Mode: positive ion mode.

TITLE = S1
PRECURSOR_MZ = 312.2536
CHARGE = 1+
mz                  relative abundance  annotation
79.0540             6                   C6H7+
81.0694             11                  C6H9+
83.0855             10                  C6H11+
93.0694             9                   C7H9+
95.0853             41                  C7H11+
97.1014             4                   C7H13+
107.0854            7                   C8H11+
109.1012            12                  C8H13+
118.0859            100                 C5H12NO2+
119.0888            5
121.1005            16                  C9H13+
135.1165            13                  C10H15+
177.1635            6                   C13H21+
266.2468            3
ID: Composition C18H34NO3+; not identified further. RT = 434 s

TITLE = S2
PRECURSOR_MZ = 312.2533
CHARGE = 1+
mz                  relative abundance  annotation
79.0549             6                   C6H7+
81.0705             8                   C6H9+
83.0853             8                   C6H11+
93.0697             20                  C7H9+
95.0627             4
95.0854             62                  C7H11+
96.0874             6
97.0656             5
97.0995             4
107.0839            7
109.1000            16                  C8H13+
111.0803            4
116.0703            27                  C5H10NO2+
118.0860            100                 C5H12NO2+
119.0889            5
121.0993            20
135.1158            23                  C10H15+
175.1138            4
ID: Composition C18H34NO3+; not identified further. Class: Carboxylic acids and derivatives. RT = 433 s

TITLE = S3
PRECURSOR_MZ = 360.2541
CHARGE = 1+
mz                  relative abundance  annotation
103.0542            5                   C8H7+
120.0804            100                 C8H10N+
121.0839            11
131.0487            4                   C9H7O+
149.0588            4                   C9H9O2+
166.0861            29                  C9H12NO2+
167.0895            4
ID: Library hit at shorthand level: FA 13:1 amide of phenylalanine | C22H33NO3 | [M+H]+. RT = 448 s

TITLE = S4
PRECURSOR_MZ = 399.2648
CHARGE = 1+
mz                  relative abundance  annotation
130.0648            6                   C9H8N+
132.0802            8                   C9H10N+
144.0806            6                   C10H10N+
146.0598            30                  C9H8NO+
159.0916            39                  C10H11N2+
160.0947            5
170.0602            4                   C11H8NO+
188.0707            100                 C11H10NO2+
189.0738            13
205.0974            8                   C11H13N2O2+
ID: Composition C24H35N2O3+; not identified further. Class: Carboxylic acids and derivatives. RT = 439 s

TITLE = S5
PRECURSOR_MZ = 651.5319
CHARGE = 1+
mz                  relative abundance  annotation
86.0964             24                  C5H12N+
132.1017            100                 C6H14NO2+
133.1049            8
280.2641            7
326.2698            26                  C22H34N2+•
327.2728            6
ID: Composition C38H71N2O6+; not identified further. Class: Carboxylic acids and derivatives. RT = 450 s

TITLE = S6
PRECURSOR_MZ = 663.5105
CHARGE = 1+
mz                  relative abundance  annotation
121.0644            48                  C8H9O+
122.0677            4
138.0911            40                  C8H12NO+
139.0944            4
332.2590            100                 C21H34NO2+
333.2624            22
ID: Composition C42H67N2O4+; not identified further. RT = 440 s

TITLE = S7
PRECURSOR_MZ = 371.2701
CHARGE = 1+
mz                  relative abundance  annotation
130.0645            11                  C9H8N+
132.0447            4
132.0801            17                  C9H10N+
142.0650            6                   C10H8N+
159.0914            52                  C10H11N2+
160.0758            100                 C10H10NO+
161.0792            11
177.1015            24                  C10H13N2O+
353.2570            4                   C23H33N2O+
ID: C23H35N2O2+; most likely C23H34N2O2 as [M+H]+. No structure assigned. RT = 454 s

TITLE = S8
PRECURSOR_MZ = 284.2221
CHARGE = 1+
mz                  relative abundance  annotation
77.0397             4
79.0541             13                  C6H7+
81.0695             29                  C6H9+
83.0850             22                  C6H11+
90.0548             100                 C3H8NO2+
91.0542             5                   C7H7+
93.0696             36                  C7H9+
95.0850             85                  C7H11+
96.0886             9
97.0640             8                   C6H9O+
97.0994             13
99.0784             4
107.0847            19                  C8H11+
109.1003            28                  C8H13+
111.0799            9                   C7H11O+
121.1008            29                  C9H13+
135.1163            24                  C10H15+
177.1634            7                   C13H21+
ID: Composition C16H30NO3+; not identified further. Class: Carboxylic acids and derivatives. RT = 408 s

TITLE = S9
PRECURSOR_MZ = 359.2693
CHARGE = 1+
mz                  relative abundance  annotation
91.0546             3
95.0848             12                  C7H11+
97.0634             4
120.0804            100                 C8H10N+
121.0845            11
121.0994            9
130.0648            13                  C9H8N+
137.1071            16                  C8H13N2+
147.0924            25
148.0757            63                  C9H10NO+
149.0784            8
165.1019            30                  C9H13N2O+
166.0864            4
166.1037            5
314.2489            8
331.2704            4
332.2749            3
ID: Composition C22H35N2O2+; not identified further. RT = 446 s

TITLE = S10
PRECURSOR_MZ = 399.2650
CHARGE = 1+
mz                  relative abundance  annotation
130.0649            6                   C9H8N+
132.0805            8                   C9H10N+
144.0807            7                   C10H10N+
146.0599            31                  C9H8NO+
159.0918            40                  C10H11N2+
160.0945            5
170.0602            5                   C11H8NO+
188.0708            100                 C11H10NO2+
189.0741            13
205.0975            7                   C11H13N2O2+
ID: Composition C24H35N2O3+; not identified further. RT = 440 s

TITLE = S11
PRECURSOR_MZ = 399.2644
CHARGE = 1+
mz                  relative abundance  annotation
118.0646            3
130.0652            5                   C9H8N+
132.0805            5                   C9H10N+
144.0802            6                   C10H10N+
146.0596            31                  C9H8NO+
159.0915            38                  C10H11N2+
160.0961            5
170.0582            4
188.0710            100                 C11H10NO2+
189.0739            13
205.0969            7                   C11H13N2O2+
ID: Composition C24H35N2O3+; not identified further. RT = 437 s

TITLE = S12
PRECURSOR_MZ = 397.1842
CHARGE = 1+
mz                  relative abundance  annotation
109.0643            34                  C7H9O+
121.0618            36                  C6H10NaO+
123.0408            49                  C5H8NaO2+
144.0791            47
181.0832            35                  C8H14NaO3+
207.0986            56                  C10H16NaO3+
209.0780            100                 C9H14NaO4+
210.0831            32
237.1065            69
267.1204            38                  C12H20NaO5+
ID: C18H30NaO8+; most likely C18H30O8 as [M+Na]+. No structure assigned. RT = 544 s

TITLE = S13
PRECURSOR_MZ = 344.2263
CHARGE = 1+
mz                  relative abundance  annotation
87.0261             4                   C4H7S+
93.0706             4
95.0853             15                  C7H11+
102.0554            9                   C4H8NO2+
104.0526            68                  C4H10NS+
106.0470            5
109.1010            4                   C8H13+
121.1006            8                   C9H13+
133.0315            98                  C5H9O2S+
135.0276            5
135.1171            6                   C10H15+
150.0582            100                 C5H12NO2S+
151.0606            7
177.1650            4
222.1843            5                   C14H24NO+
250.2175            9
296.2231            39
297.2266            6
ID: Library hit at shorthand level: FA 13:1 amide of methionine | C18H33NO3S | [M+H]+. RT = 429 s

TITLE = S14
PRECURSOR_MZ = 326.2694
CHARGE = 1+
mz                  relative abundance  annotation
81.0697             5                   C6H9+
83.0849             4
86.0963             100                 C5H12N+
87.0996             6
93.0691             4
95.0848             18                  C7H11+
109.1012            5                   C8H13+
121.1002            7                   C9H13+
132.1017            72                  C6H14NO2+
133.1043            5
135.1165            6                   C10H15+
ID: Composition C19H36NO3+; not identified further. Possibly formed in the source. RT = 448 s

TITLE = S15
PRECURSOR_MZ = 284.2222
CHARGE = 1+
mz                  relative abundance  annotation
79.0547             12                  C6H7+
81.0698             27                  C6H9+
83.0851             27                  C6H11+
90.0545             67                  C3H8NO2+
91.0562             6
93.0695             20                  C7H9+
95.0855             100                 C7H11+
96.0875             7
97.0632             6
97.1007             22                  C7H13+
107.0854            26                  C8H11+
109.1012            50                  C8H13+
111.0800            5                   C7H11O+
121.0999            49                  C9H13+
135.1173            43                  C10H15+
149.1293            6
177.1639            23                  C13H21+
195.1740            8                   C13H23O+
ID: Composition C16H30NO3+; not identified further. Class: Carboxylic acids and derivatives. RT = 405 s

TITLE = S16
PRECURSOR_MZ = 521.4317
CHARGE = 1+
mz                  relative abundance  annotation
115.0862            50                  C5H11N2O+
116.0702            24                  C5H10NO2+
133.0970            14                  C5H13N2O2+
264.2325            20                  C17H30NO+
265.2352            4
291.2444            6
309.2542            21                  C18H33N2O2+
310.2398            13
327.2646            100                 C18H35N2O3+
328.2679            23
521.4305            6                   C31H57N2O4+ precursor
ID: Precursor ion composition C31H57N2O4+; no structure assigned. RT = 517 s

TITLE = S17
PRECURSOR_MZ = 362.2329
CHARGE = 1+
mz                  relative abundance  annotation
95.0853             5                   C7H11+
122.0597            5                   C7H8NO+
123.0440            6                   C7H7O2+
139.0381            34                  C7H7O3+
150.0533            12
151.0386            100                 C8H7O3+
152.0423            12
168.0642            8                   C8H10NO3+
ID: Composition C21H32NO4+; not identified further. RT = 421 s

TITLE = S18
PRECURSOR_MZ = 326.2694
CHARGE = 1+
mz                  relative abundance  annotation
79.0543             3
81.0674             4
83.0850             4                   C6H11+
86.0958             100                 C5H12N+
87.0995             10
95.0844             18                  C7H11+
97.0642             3
107.0852            8                   C8H11+
109.1013            4
116.0706            3
121.0637            4                   C8H9O+
121.1013            8                   C9H13+
122.1047            3
132.1020            73                  C6H14NO2+
135.1165            9                   C10H15+
144.0801            3
ID: Composition C19H36NO3+; not identified further. Possibly formed in the source. RT = 446 s

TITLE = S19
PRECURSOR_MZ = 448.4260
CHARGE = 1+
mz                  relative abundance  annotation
95.0607             68                  C5H7N2+
112.0863            76                  C5H10N3+
113.0886            8
121.0635            6
123.0800            10                  C8H11O+
445.3212            10
448.4258            100                 C28H54N3O+ precursor
ID: C28H54N3O+; most likely C28H53N3O as [M+H]+. No structure assigned. RT = 502 s.
Possible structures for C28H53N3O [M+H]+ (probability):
- histamine-C23:0, CCCCCCCCCCCCCCCCCCCCCCC(=O)NCCc1ncc[nH]1 (0.10)
- something else (0.90)

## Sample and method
Instrument: maXis
Run type: standard
Material: synthetic N-acyl amide mixture from C13:1 fatty acid
Method: LC-MS/MS positive mode, maXis Q-ToF
Title: Synthetic mixtures of acyl amides
